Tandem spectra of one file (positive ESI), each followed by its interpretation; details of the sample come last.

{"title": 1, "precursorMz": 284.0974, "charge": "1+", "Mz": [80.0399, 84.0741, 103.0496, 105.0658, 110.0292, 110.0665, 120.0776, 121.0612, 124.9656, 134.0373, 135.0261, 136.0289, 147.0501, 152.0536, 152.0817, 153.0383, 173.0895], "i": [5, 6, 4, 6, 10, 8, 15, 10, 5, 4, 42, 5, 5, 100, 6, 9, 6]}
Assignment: Fragment formulas: 121.0612 C3H9N2O3+, 105.0658 C3H9N2O2+. Likely formula C10H13N5O5 ([M+H]+, ion C10H14N5O5+). Likely class: Purine nucleosides. Eluted at 51 s.

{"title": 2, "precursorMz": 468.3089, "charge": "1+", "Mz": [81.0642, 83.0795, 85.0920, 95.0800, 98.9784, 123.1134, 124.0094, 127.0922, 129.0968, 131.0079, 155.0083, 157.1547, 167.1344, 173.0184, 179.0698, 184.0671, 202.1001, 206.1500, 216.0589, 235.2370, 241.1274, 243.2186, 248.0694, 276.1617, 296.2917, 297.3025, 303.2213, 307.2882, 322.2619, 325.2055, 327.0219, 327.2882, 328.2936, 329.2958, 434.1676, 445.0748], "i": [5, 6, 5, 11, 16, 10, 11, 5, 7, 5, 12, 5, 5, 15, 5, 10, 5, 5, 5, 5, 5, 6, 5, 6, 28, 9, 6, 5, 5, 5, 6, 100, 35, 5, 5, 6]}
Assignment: Main product ions: 327.2882 C20H39O3+, 296.2917 C19H38NO+, 179.0698 C10H11O3+. Fragments are those of a lysophosphatidylethanolamine. Mass fits LPE 17:0, C22H46NO7P, as [M+H]+. Eluted at 421 s.

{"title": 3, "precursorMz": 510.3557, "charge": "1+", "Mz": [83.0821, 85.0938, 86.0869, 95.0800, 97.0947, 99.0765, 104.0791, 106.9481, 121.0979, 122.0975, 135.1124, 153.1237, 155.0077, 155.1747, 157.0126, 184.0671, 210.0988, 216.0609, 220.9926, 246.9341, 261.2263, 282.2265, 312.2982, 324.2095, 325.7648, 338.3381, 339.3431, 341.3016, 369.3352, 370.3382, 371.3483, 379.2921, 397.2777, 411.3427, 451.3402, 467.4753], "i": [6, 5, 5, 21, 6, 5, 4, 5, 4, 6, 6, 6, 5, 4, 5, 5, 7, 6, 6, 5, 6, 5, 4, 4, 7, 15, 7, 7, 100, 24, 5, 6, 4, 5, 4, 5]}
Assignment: Fragment formulas: 369.3352 C23H45O3+, 341.3016 C21H41O3+, 338.3381 C22H44NO+. lysophosphatidylethanolamine; LPE 20:0; C25H52NO7P; [M+H]+. Eluted at 486 s.

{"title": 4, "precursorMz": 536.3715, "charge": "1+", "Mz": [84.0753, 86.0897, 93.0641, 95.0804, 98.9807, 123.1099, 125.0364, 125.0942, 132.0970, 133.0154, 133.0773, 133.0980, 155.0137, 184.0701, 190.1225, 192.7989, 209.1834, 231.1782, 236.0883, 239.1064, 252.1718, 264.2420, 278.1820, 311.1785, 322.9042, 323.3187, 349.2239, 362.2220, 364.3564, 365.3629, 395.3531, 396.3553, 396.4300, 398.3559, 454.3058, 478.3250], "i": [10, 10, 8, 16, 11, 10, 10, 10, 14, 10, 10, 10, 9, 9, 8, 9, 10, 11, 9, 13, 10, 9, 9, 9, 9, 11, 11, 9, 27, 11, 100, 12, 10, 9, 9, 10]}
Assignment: Assigned ions: 478.3250 C24H49NO6P+, 395.3531 C25H47O3+, 364.3564 C24H46NO+, 239.1064 C16H15O2+. Ion formula C27H55NO7P+; adduct and structure open. Eluted at 490 s.

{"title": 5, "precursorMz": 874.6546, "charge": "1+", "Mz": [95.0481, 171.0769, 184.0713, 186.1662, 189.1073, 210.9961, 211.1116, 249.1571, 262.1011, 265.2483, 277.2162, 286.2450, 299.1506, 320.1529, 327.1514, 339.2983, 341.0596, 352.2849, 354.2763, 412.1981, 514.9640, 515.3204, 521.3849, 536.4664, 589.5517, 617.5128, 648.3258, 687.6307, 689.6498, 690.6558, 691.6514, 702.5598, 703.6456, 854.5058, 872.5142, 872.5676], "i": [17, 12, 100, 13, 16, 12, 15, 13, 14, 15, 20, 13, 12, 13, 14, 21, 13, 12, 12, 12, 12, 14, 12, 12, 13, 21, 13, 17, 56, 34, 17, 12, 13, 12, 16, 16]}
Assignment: Peaks explained: 690.6558 C41H89NO4P+, 689.6498 C42H90O4P+. Level 3: PS 42:1 | C48H92NO10P | [M+H]+. Eluted at 495 s.

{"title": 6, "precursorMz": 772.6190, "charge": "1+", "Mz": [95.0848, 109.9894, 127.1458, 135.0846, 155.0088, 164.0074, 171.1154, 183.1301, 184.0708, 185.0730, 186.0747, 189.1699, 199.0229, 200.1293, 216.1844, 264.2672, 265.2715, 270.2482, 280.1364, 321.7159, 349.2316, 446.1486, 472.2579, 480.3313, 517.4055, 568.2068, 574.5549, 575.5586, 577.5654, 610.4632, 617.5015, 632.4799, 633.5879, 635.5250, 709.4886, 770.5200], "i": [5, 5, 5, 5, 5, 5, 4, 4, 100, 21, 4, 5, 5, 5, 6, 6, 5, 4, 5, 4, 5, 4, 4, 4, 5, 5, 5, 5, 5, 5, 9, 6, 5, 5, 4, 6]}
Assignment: Assigned ions: 264.2672 C18H34N+, 155.0088 C3H8O5P+. [M+H]+ of PC O-36:2, C44H86NO7P (rule-based lipid annotation). Eluted at 563 s.

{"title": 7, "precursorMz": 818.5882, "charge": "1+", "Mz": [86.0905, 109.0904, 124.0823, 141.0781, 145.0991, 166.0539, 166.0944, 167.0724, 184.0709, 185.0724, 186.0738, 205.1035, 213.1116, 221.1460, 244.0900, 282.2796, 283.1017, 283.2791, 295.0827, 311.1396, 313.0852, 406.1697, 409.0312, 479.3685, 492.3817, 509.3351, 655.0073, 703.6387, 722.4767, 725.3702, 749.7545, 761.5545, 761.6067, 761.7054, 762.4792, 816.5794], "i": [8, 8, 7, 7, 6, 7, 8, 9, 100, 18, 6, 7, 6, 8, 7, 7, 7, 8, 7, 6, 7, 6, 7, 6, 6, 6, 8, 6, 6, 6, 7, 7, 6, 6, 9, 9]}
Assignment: Fragment formulas: 479.3685 C29H51O5+, 282.2796 C18H36NO+. Ion formula C44H85NO10P+; adduct and structure open. Likely class: Glycerophospholipids. Eluted at 634 s.

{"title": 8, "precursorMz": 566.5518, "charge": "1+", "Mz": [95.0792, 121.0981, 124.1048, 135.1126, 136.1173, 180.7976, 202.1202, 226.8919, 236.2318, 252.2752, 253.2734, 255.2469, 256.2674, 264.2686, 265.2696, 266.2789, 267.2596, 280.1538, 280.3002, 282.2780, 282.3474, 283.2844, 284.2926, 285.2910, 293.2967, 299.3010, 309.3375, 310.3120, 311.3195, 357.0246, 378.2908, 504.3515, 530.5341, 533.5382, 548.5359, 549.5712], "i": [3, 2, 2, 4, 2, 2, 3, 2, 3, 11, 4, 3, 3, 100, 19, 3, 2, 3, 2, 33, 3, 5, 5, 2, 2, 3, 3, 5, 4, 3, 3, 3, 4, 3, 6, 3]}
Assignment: Main product ions: 282.2780 C18H36NO+, 264.2686 C18H34N+. Level 3: Cer 18:1;O2/18:0 | C36H71NO3 | [M+H]+. Eluted at 665 s.

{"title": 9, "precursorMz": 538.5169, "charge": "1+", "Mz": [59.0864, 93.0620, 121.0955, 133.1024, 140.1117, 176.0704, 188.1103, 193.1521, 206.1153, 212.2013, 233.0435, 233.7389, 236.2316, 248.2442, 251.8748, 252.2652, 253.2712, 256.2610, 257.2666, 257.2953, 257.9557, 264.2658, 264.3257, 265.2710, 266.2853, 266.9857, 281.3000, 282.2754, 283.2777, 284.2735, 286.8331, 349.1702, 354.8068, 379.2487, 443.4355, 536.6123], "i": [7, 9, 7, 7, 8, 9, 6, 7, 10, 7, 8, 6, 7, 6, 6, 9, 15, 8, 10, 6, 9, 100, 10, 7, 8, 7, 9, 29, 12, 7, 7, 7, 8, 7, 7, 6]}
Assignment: Main product ions: 266.2853 C18H36N+, 264.2658 C18H34N+, 256.2610 C16H34NO+, 212.2013 C13H26NO+, 59.0864 C4H11+. ceramide; Cer 18:1;O2/16:0; C34H67NO3; [M+H]+. Eluted at 748 s.

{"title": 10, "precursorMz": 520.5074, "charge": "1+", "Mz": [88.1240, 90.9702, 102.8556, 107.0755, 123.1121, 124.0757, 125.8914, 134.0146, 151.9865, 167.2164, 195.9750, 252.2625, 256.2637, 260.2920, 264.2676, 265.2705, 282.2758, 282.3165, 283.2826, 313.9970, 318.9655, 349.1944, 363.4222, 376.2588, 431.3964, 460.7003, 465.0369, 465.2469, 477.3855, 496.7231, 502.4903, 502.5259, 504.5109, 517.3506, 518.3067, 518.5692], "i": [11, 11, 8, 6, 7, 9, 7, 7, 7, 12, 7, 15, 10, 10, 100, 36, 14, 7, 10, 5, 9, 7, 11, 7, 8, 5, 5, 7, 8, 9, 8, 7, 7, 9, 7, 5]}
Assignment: Assigned ions: 282.2758 C18H36NO+, 264.2676 C18H34N+, 256.2637 C16H34NO+. ceramide; Cer 18:1;O2/16:0; C34H67NO3; [M+H-H2O]+. Eluted at 754 s.

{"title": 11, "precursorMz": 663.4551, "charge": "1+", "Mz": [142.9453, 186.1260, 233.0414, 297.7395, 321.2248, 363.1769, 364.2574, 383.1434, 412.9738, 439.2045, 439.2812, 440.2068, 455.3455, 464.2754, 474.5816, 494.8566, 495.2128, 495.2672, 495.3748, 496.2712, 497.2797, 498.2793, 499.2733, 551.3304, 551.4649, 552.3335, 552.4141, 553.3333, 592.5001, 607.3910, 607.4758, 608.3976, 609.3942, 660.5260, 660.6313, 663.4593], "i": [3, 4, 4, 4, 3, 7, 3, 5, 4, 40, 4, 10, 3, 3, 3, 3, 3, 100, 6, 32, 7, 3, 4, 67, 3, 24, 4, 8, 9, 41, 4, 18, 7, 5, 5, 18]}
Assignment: Fragment formulas: 607.3910 C38H56O4P+, 551.3304 C34H48O4P+, 495.2672 C30H40O4P+, 439.2045 C26H32O4P+. Tentative: Tris(2,4-di-tert-butylphenyl)phosphate (C42H63O4P, [M+H]+), c1(C(C)(C)C)ccc(OP(=O)(Oc2ccc(C(C)(C)C)cc2C(C)(C)C)Oc2ccc(C(C)(C)C)cc2C(C)(C)C)c(C(C)(C)C)c1, or a close isomer. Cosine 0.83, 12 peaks. Eluted at 773 s.

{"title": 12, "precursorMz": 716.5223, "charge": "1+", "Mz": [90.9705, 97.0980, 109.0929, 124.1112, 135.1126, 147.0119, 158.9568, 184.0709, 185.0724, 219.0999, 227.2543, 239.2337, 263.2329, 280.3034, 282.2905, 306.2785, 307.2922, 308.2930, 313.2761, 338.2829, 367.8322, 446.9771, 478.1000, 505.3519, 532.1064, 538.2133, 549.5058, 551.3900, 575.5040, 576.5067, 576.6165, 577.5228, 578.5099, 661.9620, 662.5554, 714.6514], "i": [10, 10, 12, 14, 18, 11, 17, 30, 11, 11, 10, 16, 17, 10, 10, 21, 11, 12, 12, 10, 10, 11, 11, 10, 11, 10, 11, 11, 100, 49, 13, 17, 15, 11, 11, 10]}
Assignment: Peaks explained: 575.5040 C37H67O4+, 308.2930 C20H38NO+, 306.2785 C20H36NO+, 124.1112 C8H14N+. Ion formula C39H75NO8P+; adduct and structure open. Likely class: Glycerophospholipids. Eluted at 787 s.

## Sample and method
Source given for the study: Homo sapiens
MS platform: maXis
Preparation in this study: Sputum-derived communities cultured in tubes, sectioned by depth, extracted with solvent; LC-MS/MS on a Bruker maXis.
Treatment: tobramycin
Material: sputum culture section
Dataset: 3D WinCF Tubes
